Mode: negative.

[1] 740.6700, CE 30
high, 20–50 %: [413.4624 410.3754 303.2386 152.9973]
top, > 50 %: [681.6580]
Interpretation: Unknown. RT 1144 s.

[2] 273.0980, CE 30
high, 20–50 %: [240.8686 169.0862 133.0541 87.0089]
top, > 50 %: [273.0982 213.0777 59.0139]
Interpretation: Ion formula C12H17O7-; adduct and structure open. RT 1145 s.
Fragment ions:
273.0982 C12H17O7- precursor
213.0777 C10H13O5- (loss of C2H4O2)
169.0862 C9H13O3-
87.0089 C3H3O3-
59.0139 C2H3O2-

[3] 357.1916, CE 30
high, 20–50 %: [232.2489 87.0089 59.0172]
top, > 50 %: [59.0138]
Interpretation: Ion formula C18H29O7-; adduct and structure open. RT 1145 s.
Fragment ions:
87.0089 C3H3O3-
59.0138 C2H3O2-

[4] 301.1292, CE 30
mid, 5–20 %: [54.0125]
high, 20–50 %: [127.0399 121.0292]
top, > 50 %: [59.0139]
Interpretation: Ion formula C14H21O7-; adduct and structure open. RT 1145 s.
Fragment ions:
127.0399 C6H7O3-
121.0292 C7H5O2-
59.0139 C2H3O2-

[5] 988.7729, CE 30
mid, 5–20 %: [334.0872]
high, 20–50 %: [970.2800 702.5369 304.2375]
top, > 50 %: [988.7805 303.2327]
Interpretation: No annotation. RT 1145 s.

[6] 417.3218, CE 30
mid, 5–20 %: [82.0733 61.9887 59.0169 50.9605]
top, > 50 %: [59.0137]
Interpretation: Ion formula C23H45O6-; adduct and structure open. RT 1145 s.
Fragment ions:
59.0137 C2H3O2-

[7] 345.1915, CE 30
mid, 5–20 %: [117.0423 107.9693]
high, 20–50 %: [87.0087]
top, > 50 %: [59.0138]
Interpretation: Ion formula C17H29O7-; adduct and structure open. RT 1145 s.
Fragment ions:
87.0087 C3H3O3-
59.0138 C2H3O2-

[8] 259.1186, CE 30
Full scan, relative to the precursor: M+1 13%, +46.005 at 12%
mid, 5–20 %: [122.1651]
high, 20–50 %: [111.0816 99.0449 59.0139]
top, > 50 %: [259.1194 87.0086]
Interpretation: Ion formula C12H19O6-; adduct and structure open. RT 1146 s.
Fragment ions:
259.1194 C12H19O6- precursor
111.0816 C7H11O-
99.0449 C5H7O2-
87.0086 C3H3O3-
59.0139 C2H3O2-

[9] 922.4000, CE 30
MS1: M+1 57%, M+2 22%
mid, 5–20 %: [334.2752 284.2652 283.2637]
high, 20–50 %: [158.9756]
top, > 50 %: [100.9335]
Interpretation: Unassigned. RT 1146 s.

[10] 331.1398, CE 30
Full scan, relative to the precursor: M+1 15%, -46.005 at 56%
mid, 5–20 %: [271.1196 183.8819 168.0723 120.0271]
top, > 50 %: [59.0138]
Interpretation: Ion formula C15H23O8-; adduct and structure open. RT 1146 s.
Fragment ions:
271.1196 C13H19O6- (loss of C2H4O2)
59.0138 C2H3O2-

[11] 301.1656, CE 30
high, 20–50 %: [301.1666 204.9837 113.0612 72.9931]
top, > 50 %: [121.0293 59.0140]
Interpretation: Ion formula C15H25O6-; adduct and structure open. RT 1146 s.
Fragment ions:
301.1666 C15H25O6- precursor
121.0293 C7H5O2-
113.0612 C6H9O2-
72.9931 C2HO3-
59.0140 C2H3O2-

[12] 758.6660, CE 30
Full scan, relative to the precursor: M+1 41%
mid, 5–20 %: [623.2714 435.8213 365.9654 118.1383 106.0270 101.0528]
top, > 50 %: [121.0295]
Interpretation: No annotation. RT 1147 s.

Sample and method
Organism or sample type: Caenorhabditis elegans
Acquired on: Thermo Orbitrap ID-X Tribrid
Study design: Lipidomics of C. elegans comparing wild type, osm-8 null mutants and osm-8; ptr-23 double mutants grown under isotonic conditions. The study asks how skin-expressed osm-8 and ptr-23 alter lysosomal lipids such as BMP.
Material: whole worms (day 1 adults)
Time: day 1 adult
Method: negative mode lipidomics, C18
Medium: NGM plates with OP50, 51 mM NaCl
Genotype: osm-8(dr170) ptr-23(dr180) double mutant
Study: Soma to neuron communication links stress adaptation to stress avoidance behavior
